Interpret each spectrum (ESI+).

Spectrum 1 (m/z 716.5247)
major [over 25%]: 575.503 [C37H67O4+ (loss of C2H8NO4P)]	576.502	599.499	621.486 [C34H70O7P+ (loss of C5H5NO)]. moderate [5 to 25%]: 95.059	120.941	137.111	162.029	239.221	263.226	306.268	577.501	600.508	622.504.
Annotation?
PE 34:2, C39H74NO8P, [M+H]+; phosphatidylethanolamine by its class-specific fragments. Elutes at 427 s.

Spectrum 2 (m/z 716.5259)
major [over 25%]: 575.502 [C37H67O4+ (loss of C2H8NO4P)]	576.511 [C33H71NO4P+ (loss of C6H4O4)]	599.507	621.483 [C34H70O7P+ (loss of C5H5NO)]. moderate [5 to 25%]: 109.075	119.059	120.942	123.092	239.222	263.224 [C17H29NO+•]	575.425	577.510	600.506	622.488.
Annotation?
[M+H]+ of PE 34:2, C39H74NO8P (rule-based lipid annotation). Elutes at 420 s.

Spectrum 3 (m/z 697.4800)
major [over 25%]: 599.503 [C39H67O4+ (loss of H3PO4)]	600.507. moderate [5 to 25%]: 95.057	121.078	137.107	151.089	161.115	184.868	263.228	264.226	337.264	597.479	601.512	695.472.
Which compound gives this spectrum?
Ion C39H70O8P+, likely [M+H]+ of C39H69O8P; structure open. Class: Glycerophospholipids. Elutes at 401 s.

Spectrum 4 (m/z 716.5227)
major [over 25%]: 575.505 [C37H67O4+ (loss of C2H8NO4P)]	576.506	599.502	621.484 [C34H70O7P+ (loss of C5H5NO)]. moderate [5 to 25%]: 109.076	120.941	263.222 [C14H31O4+]	306.266	577.509	600.506	622.490. minor [up to 5%]: 81.039	93.042	457.233.
Best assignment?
Level 3: PE 34:2 | C39H74NO8P | [M+H]+. Elutes at 424 s.

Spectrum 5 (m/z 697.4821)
major [over 25%]: 599.503 [C39H67O4+ (loss of H3PO4)]. moderate [5 to 25%]: 109.075	154.989 [C6H4O3P+]	184.869	263.224	337.263	360.315	575.491	597.489 [C39H65O4+ (loss of H5O4P)]	600.509 [C39H68O4+•]	601.516 [C39H69O4+ (loss of HO4P)]	622.017	694.479	695.456.
Best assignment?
Lipid PA 36:4 (C39H69O8P, [M+H]+); chains and positions are not fixed. Elutes at 407 s.

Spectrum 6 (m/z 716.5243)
major [over 25%]: 575.500	576.505	599.504	621.484 [C34H70O7P+ (loss of C5H5NO)]. moderate [5 to 25%]: 95.057	120.941	165.142	175.129	245.213	263.227	313.263	337.263	577.514	622.484 [C33H69NO7P+ (loss of C6H6O)].
Identity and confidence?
Level 3: PE 34:2 | C39H74NO8P | [M+H]+. Elutes at 425 s.

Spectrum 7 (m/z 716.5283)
major [over 25%]: 575.502 [C37H67O4+ (loss of C2H8NO4P)]	576.505	599.499	621.484 [C34H70O7P+ (loss of C5H5NO)]. moderate [5 to 25%]: 81.042	95.059	120.942	153.030	239.217	306.262	437.197	577.508	600.501	622.492.
Which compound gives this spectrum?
Level 3: PE 34:2 | C39H74NO8P | [M+H]+. Sum composition; the individual chains are not resolved. Elutes at 428 s.

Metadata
Sample origin: Trametes versicolor
MS platform: impact HD
Setting: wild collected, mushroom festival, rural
Extract: methanol
Material: mushroom fruiting body tissue
Study: Mount Pisgah Mushrooms 2019 Samples
